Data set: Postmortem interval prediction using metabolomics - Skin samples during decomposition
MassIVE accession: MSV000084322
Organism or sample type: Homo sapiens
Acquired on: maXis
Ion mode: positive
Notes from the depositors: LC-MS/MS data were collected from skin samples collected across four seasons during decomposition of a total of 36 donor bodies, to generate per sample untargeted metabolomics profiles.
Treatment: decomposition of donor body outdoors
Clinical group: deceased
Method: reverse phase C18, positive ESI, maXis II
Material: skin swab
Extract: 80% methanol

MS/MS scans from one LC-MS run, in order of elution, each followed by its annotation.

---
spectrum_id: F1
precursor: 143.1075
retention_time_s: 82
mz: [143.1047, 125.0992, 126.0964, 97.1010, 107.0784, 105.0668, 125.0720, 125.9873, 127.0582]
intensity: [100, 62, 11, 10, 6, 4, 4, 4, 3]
Unassigned.

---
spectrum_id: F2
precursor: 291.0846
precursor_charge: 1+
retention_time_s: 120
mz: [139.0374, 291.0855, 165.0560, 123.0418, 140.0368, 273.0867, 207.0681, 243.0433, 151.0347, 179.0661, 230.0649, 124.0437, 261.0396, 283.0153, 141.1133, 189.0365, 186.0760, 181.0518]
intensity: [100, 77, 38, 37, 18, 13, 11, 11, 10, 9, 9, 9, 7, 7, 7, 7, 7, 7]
Composition C15H15O6+; not identified further.
Assigned peaks: m/z 291.0855 C15H15O6+ (precursor) | m/z 261.0396 C13H9O6+ | m/z 165.0560 C9H9O3+ | m/z 139.0374 C7H7O3+
Structure candidates for C15H14O6 [M+H]+, most likely first: 24% epicatechin, Oc1cc(O)c2c(c1)OC(c1ccc(O)c(O)c1)C(O)C2 | 6% 3`,4,4`,5,7-Pentahydroxyflavan, Oc1cc(O)c2c(c1)OC(c1ccc(O)c(O)c1)CC2O | 70% something else

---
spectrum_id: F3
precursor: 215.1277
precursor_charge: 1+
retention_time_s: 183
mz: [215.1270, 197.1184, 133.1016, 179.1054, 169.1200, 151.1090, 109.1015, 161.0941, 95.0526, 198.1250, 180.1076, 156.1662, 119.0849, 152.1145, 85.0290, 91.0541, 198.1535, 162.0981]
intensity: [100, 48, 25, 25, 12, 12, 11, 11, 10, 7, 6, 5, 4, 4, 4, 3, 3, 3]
Likely formula C11H18O4 ([M+H]+, ion C11H19O4+).
Assigned peaks: m/z 215.1270 C11H19O4+ (precursor) | m/z 197.1184 C11H17O3+ | m/z 179.1054 C11H15O2+ | m/z 133.1016 C10H13+ | m/z 119.0849 C9H11+ | m/z 109.1015 C8H13+ | m/z 91.0541 C7H7+ | m/z 85.0290 C4H5O2+

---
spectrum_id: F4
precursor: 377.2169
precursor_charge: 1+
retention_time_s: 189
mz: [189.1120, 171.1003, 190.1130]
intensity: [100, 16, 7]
Composition C18H33O8+; not identified further. Class: Fatty Acyls.
Assigned peaks: m/z 189.1120 C9H17O4+ | m/z 171.1003 C9H15O3+

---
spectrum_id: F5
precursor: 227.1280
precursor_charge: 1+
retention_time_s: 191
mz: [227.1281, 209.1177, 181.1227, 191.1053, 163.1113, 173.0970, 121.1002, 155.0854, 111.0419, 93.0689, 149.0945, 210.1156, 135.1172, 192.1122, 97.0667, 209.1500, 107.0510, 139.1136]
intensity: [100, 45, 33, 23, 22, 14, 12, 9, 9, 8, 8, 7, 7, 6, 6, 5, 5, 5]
Likely formula C12H18O4 ([M+H]+, ion C12H19O4+).
Assigned peaks: m/z 227.1281 C12H19O4+ (precursor) | m/z 209.1177 C12H17O3+ | m/z 191.1053 C12H15O2+ | m/z 181.1227 C11H17O2+ | m/z 173.0970 C12H13O+ | m/z 163.1113 C11H15O+ | m/z 155.0854 C12H11+ | m/z 149.0945 C10H13O+ | m/z 139.1136 C9H15O+ | m/z 135.1172 C10H15+ | m/z 121.1002 C9H13+ | m/z 107.0510 C7H7O+ | m/z 93.0689 C7H9+

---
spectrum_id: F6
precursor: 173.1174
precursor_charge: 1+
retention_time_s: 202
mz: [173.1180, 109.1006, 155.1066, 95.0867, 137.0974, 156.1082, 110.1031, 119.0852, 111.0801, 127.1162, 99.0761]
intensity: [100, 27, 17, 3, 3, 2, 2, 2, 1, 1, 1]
Level 3: related to the [M+H]+ ion of gamma-Decalactone, CCCCCCC1CCC(=O)O1, with +O -CH2 (+1.9793 Da). That gives C9H16O3 ([M+H]+). The formula is firmer than the structure.
Assigned peaks: m/z 173.1180 C9H17O3+ (precursor) | m/z 155.1066 C9H15O2+ | m/z 137.0974 C9H13O+ | m/z 119.0852 C9H11+ | m/z 111.0801 C7H11O+ | m/z 109.1006 C8H13+ | m/z 95.0867 C7H11+

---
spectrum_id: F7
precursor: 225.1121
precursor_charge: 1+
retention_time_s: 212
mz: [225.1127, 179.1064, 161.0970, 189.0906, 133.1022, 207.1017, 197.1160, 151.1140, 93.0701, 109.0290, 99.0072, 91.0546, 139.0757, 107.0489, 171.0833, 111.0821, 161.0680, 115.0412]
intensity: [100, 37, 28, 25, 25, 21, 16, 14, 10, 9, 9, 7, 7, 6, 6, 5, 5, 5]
Likely formula C12H16O4 ([M+H]+, ion C12H17O4+).
Assigned peaks: m/z 225.1127 C12H17O4+ (precursor) | m/z 207.1017 C12H15O3+ | m/z 197.1160 C11H17O3+ | m/z 189.0906 C12H13O2+ | m/z 179.1064 C11H15O2+ | m/z 161.0970 C11H13O+ | m/z 139.0757 C8H11O2+ | m/z 133.1022 C10H13+ | m/z 111.0821 C7H11O+ | m/z 109.0290 C6H5O2+ | m/z 107.0489 C7H7O+ | m/z 99.0072 C4H3O3+ | m/z 93.0701 C7H9+ | m/z 91.0546 C7H7+

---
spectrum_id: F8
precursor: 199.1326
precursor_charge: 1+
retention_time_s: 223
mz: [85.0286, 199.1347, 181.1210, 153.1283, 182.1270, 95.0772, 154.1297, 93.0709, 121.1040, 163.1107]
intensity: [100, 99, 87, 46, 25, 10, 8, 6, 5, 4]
Likely formula C11H18O3 ([M+H]+, ion C11H19O3+).
Assigned peaks: m/z 199.1347 C11H19O3+ (precursor) | m/z 181.1210 C11H17O2+ | m/z 163.1107 C11H15O+ | m/z 153.1283 C10H17O+ | m/z 93.0709 C7H9+ | m/z 85.0286 C4H5O2+
Structure candidates for C11H18O3 [M+H]+, most likely first: 14% 4-(4-methylcyclohexyl)-4-oxobutanoic acid, CC1CCC(C(=O)CCC(=O)O)CC1 | 7% 2-hexyl-6-methyl-1,3-dioxin-4-one, CCCCCCC1OC(=O)C=C(C)O1 | 3% CCCCCC(=O)CC1CCC(=O)O1 (in silico) | 76% something else

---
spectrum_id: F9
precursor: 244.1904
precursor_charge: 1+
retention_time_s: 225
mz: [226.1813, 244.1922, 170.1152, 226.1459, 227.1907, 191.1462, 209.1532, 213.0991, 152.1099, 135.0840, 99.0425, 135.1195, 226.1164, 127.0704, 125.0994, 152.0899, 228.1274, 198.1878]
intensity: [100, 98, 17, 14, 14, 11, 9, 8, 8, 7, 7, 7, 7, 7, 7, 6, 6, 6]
Composition C13H26NO3+; not identified further.
Assigned peaks: m/z 244.1922 C13H26NO3+ (precursor) | m/z 226.1813 C13H24NO2+ | m/z 209.1532 C13H21O2+ | m/z 99.0425 C5H7O2+

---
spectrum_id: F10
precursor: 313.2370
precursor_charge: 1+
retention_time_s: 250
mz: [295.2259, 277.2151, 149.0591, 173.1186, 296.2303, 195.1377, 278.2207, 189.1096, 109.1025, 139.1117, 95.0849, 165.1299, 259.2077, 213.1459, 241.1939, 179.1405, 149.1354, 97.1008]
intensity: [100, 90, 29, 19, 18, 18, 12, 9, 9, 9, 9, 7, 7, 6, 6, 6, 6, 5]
Composition C18H33O4+; not identified further.
Assigned peaks: m/z 295.2259 C18H31O3+ | m/z 277.2151 C18H29O2+ | m/z 259.2077 C18H27O+ | m/z 241.1939 C18H25+ | m/z 195.1377 C12H19O2+ | m/z 173.1186 C9H17O3+ | m/z 149.0591 C9H9O2+ | m/z 139.1117 C9H15O+ | m/z 109.1025 C8H13+ | m/z 97.1008 C7H13+ | m/z 95.0849 C7H11+

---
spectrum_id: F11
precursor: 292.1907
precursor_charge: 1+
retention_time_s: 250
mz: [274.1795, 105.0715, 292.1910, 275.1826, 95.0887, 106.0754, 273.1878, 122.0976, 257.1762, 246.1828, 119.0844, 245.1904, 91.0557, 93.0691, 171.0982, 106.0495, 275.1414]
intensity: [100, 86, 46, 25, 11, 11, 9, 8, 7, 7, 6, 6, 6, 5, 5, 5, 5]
Likely formula C17H25NO3 ([M+H]+, ion C17H26NO3+).
Assigned peaks: m/z 292.1910 C17H26NO3+ (precursor) | m/z 274.1795 C17H24NO2+ | m/z 246.1828 C16H24NO+ | m/z 122.0976 C8H12N+ | m/z 119.0844 C9H11+ | m/z 106.0495 C3H8NO3+ | m/z 105.0715 C8H9+ | m/z 93.0691 C7H9+ | m/z 91.0557 C7H7+
Structure candidates for C17H25NO3 [M+H]+, most likely first: 19% 9-oxo-9-(2-phenylethylamino)nonanoic acid, O=C(O)CCCCCCCC(=O)NCCc1ccccc1 (in silico) | 4% 9-hydroxy-8-oxo-N-(2-phenylethyl)nonanamide, O=C(CO)CCCCCCC(=O)NCCc1ccccc1 | 77% something else

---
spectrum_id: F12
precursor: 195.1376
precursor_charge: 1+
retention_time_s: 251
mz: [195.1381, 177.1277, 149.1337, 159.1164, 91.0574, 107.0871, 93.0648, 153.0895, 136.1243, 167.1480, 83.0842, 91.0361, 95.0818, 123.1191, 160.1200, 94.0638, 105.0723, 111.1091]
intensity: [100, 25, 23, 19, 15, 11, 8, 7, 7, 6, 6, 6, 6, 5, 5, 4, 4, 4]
Composition C12H19O2+; not identified further.
Assigned peaks: m/z 195.1381 C12H19O2+ (precursor) | m/z 177.1277 C12H17O+ | m/z 159.1164 C12H15+ | m/z 153.0895 C9H13O2+ | m/z 149.1337 C11H17+ | m/z 107.0871 C8H11+ | m/z 83.0842 C6H11+
Structure candidates for C12H18O2 [M+H]+, most likely first: 22% Sedanolide, CCCCC1OC(=O)C2=CCCCC21 | 8% Cnidilide, CCCCC1OC(=O)C2C=CCCC12 | 7% 4-propyl-1-oxaspiro[4.5]dec-7-en-2-one, CCCC1CC(=O)OC12CC=CCC2 | 63% something else

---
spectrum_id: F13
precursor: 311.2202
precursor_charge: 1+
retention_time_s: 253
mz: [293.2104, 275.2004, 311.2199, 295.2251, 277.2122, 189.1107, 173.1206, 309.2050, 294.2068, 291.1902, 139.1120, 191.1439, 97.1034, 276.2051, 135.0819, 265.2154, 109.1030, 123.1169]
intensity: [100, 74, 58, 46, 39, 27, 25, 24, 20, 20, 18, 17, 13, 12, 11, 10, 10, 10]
Composition C18H31O4+; not identified further.
Assigned peaks: m/z 311.2199 C18H31O4+ (precursor) | m/z 293.2104 C18H29O3+ | m/z 275.2004 C18H27O2+ | m/z 265.2154 C17H29O2+ | m/z 191.1439 C13H19O+ | m/z 189.1107 C9H17O4+ | m/z 139.1120 C9H15O+ | m/z 135.0819 C9H11O+ | m/z 123.1169 C9H15+ | m/z 109.1030 C8H13+

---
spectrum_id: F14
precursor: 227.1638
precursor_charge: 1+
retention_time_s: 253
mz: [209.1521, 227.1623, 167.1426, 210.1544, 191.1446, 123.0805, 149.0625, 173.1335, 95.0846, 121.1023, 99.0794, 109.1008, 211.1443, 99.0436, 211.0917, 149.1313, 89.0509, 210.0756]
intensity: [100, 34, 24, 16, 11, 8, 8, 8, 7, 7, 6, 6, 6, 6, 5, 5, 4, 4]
Composition C13H23O3+; not identified further.
Assigned peaks: m/z 227.1623 C13H23O3+ (precursor) | m/z 209.1521 C13H21O2+ | m/z 191.1446 C13H19O+ | m/z 173.1335 C13H17+ | m/z 167.1426 C11H19O+ | m/z 149.1313 C11H17+ | m/z 123.0805 C8H11O+ | m/z 121.1023 C9H13+ | m/z 109.1008 C8H13+ | m/z 99.0794 C6H11O+ | m/z 99.0436 C5H7O2+ | m/z 95.0846 C7H11+

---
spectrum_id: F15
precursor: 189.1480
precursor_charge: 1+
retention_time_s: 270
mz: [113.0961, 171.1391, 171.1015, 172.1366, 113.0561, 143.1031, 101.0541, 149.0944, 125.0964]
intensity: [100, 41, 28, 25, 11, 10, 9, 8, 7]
Likely formula C10H20O3 ([M+H]+, ion C10H21O3+).
Assigned peaks: m/z 171.1391 C10H19O2+ | m/z 125.0964 C8H13O+ | m/z 113.0961 C7H13O+
Structure candidates for C10H20O3 [M+H]+, most likely first: 6% 3-hydroxypropyl heptanoate, CCCCCCC(=O)OCCCO (in silico) | 5% 2-hydroxypropyl heptanoate, CCCCCCC(=O)OCC(C)O | 89% something else

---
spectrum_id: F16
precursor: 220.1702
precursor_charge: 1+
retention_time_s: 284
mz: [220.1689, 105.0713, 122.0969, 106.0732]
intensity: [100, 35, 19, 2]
Likely formula C14H21NO ([M+H]+, ion C14H22NO+). Class: Fatty Acyls.
Assigned peaks: m/z 220.1689 C14H22NO+ (precursor) | m/z 122.0969 C8H12N+ | m/z 105.0713 C8H9+
Structure candidates for C14H21NO [M+H]+, most likely first: 13% 3-methyl-N-(2-phenylethyl)pentanamide, CCC(C)CC(=O)NCCc1ccccc1 | 9% Phenylethylamide 219.2, CCCCCC(=O)NCCc1ccccc1 | 78% something else

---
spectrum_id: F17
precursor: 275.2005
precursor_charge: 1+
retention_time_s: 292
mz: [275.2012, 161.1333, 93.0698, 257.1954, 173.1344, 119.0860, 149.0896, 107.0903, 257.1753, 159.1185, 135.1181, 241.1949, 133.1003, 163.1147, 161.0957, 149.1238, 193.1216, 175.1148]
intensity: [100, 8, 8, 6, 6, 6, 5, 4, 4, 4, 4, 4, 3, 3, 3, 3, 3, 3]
Composition C18H27O2+; not identified further.
Assigned peaks: m/z 275.2012 C18H27O2+ (precursor) | m/z 193.1216 C12H17O2+ | m/z 173.1344 C13H17+ | m/z 161.1333 C12H17+ | m/z 161.0957 C11H13O+ | m/z 159.1185 C12H15+ | m/z 135.1181 C10H15+ | m/z 133.1003 C10H13+ | m/z 119.0860 C9H11+ | m/z 93.0698 C7H9+

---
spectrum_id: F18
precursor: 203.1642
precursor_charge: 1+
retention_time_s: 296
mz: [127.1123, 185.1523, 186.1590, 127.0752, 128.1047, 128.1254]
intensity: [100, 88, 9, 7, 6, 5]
Likely formula C11H22O3 ([M+H]+, ion C11H23O3+). Class: Fatty Acyls.
Assigned peaks: m/z 185.1523 C11H21O2+ | m/z 127.1123 C8H15O+
Structure candidates for C11H22O3 [M+H]+, most likely first: 38% 3-hydroxypropyl octanoate, CCCCCCCC(=O)OCCCO | 8% 2-Hydroxypropyl octanoate, CCCCCCCC(=O)OCC(C)O | 54% something else

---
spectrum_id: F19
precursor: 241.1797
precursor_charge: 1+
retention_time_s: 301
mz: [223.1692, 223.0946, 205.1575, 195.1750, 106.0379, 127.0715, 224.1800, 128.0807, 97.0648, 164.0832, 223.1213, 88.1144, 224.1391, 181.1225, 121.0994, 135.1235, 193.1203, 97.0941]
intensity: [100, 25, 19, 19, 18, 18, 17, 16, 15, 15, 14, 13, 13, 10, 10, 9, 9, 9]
Composition C14H25O3+; not identified further.
Assigned peaks: m/z 223.1692 C14H23O2+ | m/z 205.1575 C14H21O+ | m/z 195.1750 C13H23O+ | m/z 193.1203 C12H17O2+ | m/z 181.1225 C11H17O2+ | m/z 97.0648 C6H9O+

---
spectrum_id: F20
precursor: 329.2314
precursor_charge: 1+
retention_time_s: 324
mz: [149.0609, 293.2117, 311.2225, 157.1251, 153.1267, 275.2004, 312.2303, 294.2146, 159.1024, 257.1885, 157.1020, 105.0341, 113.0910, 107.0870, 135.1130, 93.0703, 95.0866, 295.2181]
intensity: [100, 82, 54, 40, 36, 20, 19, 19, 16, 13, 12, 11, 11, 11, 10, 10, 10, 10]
Likely formula C18H32O5 ([M+H]+, ion C18H33O5+).
Assigned peaks: m/z 311.2225 C18H31O4+ | m/z 293.2117 C18H29O3+ | m/z 275.2004 C18H27O2+ | m/z 257.1885 C18H25O+ | m/z 159.1024 C8H15O3+ | m/z 157.1020 C12H13+ | m/z 153.1267 C10H17O+ | m/z 149.0609 C9H9O2+ | m/z 107.0870 C8H11+ | m/z 105.0341 C7H5O+ | m/z 95.0866 C7H11+ | m/z 93.0703 C7H9+

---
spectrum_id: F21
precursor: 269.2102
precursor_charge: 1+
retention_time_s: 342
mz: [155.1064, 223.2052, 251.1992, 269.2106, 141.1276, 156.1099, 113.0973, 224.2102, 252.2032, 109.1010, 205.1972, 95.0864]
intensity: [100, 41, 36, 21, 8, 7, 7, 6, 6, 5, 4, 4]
Composition C16H29O3+; not identified further.
Assigned peaks: m/z 269.2106 C16H29O3+ (precursor) | m/z 251.1992 C16H27O2+ | m/z 223.2052 C15H27O+ | m/z 205.1972 C15H25+ | m/z 155.1064 C9H15O2+ | m/z 141.1276 C9H17O+ | m/z 113.0973 C7H13O+ | m/z 109.1010 C8H13+ | m/z 95.0864 C7H11+

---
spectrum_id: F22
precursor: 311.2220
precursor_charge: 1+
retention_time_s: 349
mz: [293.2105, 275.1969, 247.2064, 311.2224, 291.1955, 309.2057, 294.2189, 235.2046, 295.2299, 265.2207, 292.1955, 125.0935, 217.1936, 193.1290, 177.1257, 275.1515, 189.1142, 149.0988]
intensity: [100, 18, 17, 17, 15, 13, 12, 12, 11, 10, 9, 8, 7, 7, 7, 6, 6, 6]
Composition C18H31O4+; not identified further.
Assigned peaks: m/z 311.2224 C18H31O4+ (precursor) | m/z 293.2105 C18H29O3+ | m/z 247.2064 C17H27O+ | m/z 235.2046 C16H27O+ | m/z 217.1936 C16H25+ | m/z 189.1142 C9H17O4+ | m/z 177.1257 C12H17O+

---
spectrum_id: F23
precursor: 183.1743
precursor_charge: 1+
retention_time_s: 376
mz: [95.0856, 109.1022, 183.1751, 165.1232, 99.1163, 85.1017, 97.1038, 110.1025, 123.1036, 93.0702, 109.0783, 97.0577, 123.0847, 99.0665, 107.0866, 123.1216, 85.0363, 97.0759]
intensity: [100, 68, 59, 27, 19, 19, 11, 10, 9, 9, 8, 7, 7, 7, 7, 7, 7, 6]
Likely formula C12H22O ([M+H]+, ion C12H23O+).
Assigned peaks: m/z 183.1751 C12H23O+ (precursor) | m/z 109.1022 C8H13+ | m/z 99.1163 C7H15+ | m/z 95.0856 C7H11+ | m/z 93.0702 C7H9+ | m/z 85.1017 C6H13+
Structure candidates for C12H22O [M+H]+, most likely first: 31% Geosmin, CC1CCCC2(C)CCCCC12O | 11% 4a,8a-dimethyl-1,2,3,4,5,6,7,8-octahydronaphthalen-2-ol, CC12CCCCC1(C)CC(O)CC2 | 58% something else

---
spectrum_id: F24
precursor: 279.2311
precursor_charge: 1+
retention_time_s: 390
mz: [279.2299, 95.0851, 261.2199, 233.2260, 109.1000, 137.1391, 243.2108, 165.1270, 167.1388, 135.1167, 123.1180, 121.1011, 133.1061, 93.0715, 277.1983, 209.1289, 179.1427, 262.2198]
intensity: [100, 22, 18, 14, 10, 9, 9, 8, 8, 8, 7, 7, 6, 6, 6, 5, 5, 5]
Composition C18H31O2+; not identified further.
Assigned peaks: m/z 279.2299 C18H31O2+ (precursor) | m/z 261.2199 C18H29O+ | m/z 243.2108 C18H27+ | m/z 233.2260 C17H29+ | m/z 179.1427 C12H19O+ | m/z 165.1270 C11H17O+ | m/z 135.1167 C10H15+ | m/z 123.1180 C9H15+ | m/z 121.1011 C9H13+ | m/z 109.1000 C8H13+ | m/z 95.0851 C7H11+ | m/z 93.0715 C7H9+

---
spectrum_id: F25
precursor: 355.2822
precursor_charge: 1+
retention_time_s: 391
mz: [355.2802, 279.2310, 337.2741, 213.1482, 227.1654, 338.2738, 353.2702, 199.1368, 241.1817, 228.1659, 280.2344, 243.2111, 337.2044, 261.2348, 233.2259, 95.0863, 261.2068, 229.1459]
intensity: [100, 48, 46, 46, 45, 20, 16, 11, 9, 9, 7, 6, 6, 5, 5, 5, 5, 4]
Tentative composition C21H39O4+.
Assigned peaks: m/z 337.2741 C21H37O3+ | m/z 279.2310 C18H31O2+ | m/z 261.2068 C14H29O4+ | m/z 243.2111 C18H27+ | m/z 241.1817 C14H25O3+ | m/z 233.2259 C17H29+ | m/z 229.1459 C12H21O4+ | m/z 227.1654 C13H23O3+ | m/z 213.1482 C12H21O3+ | m/z 95.0863 C7H11+

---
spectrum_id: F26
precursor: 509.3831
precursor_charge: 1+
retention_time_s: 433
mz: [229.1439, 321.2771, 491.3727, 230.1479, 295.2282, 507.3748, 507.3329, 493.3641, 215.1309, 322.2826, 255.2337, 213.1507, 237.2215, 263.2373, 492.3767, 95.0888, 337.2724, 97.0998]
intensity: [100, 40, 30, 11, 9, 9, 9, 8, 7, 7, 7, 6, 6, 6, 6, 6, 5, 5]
Likely formula C30H52O6 ([M+H]+, ion C30H53O6+). Class: Fatty Acyls.
Assigned peaks: m/z 491.3727 C30H51O5+ | m/z 337.2724 C21H37O3+ | m/z 321.2771 C21H37O2+ | m/z 295.2282 C18H31O3+ | m/z 263.2373 C18H31O+ | m/z 255.2337 C16H31O2+ | m/z 237.2215 C16H29O+ | m/z 229.1439 C12H21O4+ | m/z 213.1507 C12H21O3+ | m/z 97.0998 C7H13+

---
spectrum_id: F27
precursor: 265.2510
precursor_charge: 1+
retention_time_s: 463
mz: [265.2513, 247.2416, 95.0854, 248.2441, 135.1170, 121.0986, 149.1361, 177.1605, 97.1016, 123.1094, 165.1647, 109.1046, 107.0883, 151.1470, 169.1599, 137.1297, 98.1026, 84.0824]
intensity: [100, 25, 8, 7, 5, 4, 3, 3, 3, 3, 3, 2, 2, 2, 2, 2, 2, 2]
Composition C18H33O+; not identified further.
Assigned peaks: m/z 265.2513 C18H33O+ (precursor) | m/z 247.2416 C18H31+ | m/z 169.1599 C11H21O+ | m/z 165.1647 C12H21+ | m/z 151.1470 C11H19+ | m/z 135.1170 C10H15+ | m/z 97.1016 C7H13+ | m/z 95.0854 C7H11+

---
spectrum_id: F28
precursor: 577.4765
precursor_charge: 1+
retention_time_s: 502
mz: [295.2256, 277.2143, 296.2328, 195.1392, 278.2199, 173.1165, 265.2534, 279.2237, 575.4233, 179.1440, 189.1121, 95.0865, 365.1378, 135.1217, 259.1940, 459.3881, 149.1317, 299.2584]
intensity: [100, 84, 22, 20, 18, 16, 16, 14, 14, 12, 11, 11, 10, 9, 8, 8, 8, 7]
Composition C36H65O5+; not identified further.
Assigned peaks: m/z 459.3881 C30H51O3+ | m/z 299.2584 C18H35O3+ | m/z 295.2256 C18H31O3+ | m/z 277.2143 C18H29O2+ | m/z 265.2534 C18H33O+ | m/z 195.1392 C12H19O2+ | m/z 189.1121 C9H17O4+ | m/z 179.1440 C12H19O+ | m/z 173.1165 C9H17O3+ | m/z 149.1317 C11H17+ | m/z 95.0865 C7H11+

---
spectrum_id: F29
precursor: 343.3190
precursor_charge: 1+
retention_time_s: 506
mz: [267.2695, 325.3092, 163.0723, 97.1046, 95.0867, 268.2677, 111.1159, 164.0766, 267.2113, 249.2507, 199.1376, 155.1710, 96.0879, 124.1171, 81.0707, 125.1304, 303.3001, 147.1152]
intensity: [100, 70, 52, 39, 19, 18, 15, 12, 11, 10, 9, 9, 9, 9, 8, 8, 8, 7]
Likely formula C21H42O3 ([M+H]+, ion C21H43O3+).
Assigned peaks: m/z 325.3092 C21H41O2+ | m/z 267.2695 C18H35O+ | m/z 147.1152 C11H15+ | m/z 111.1159 C8H15+ | m/z 95.0867 C7H11+ | m/z 81.0707 C6H9+
Structure candidates for C21H42O3 [M+H]+, most likely first: 50% Propylene glycol monostearate, CCCCCCCCCCCCCCCCCC(=O)OCC(C)O | 50% something else
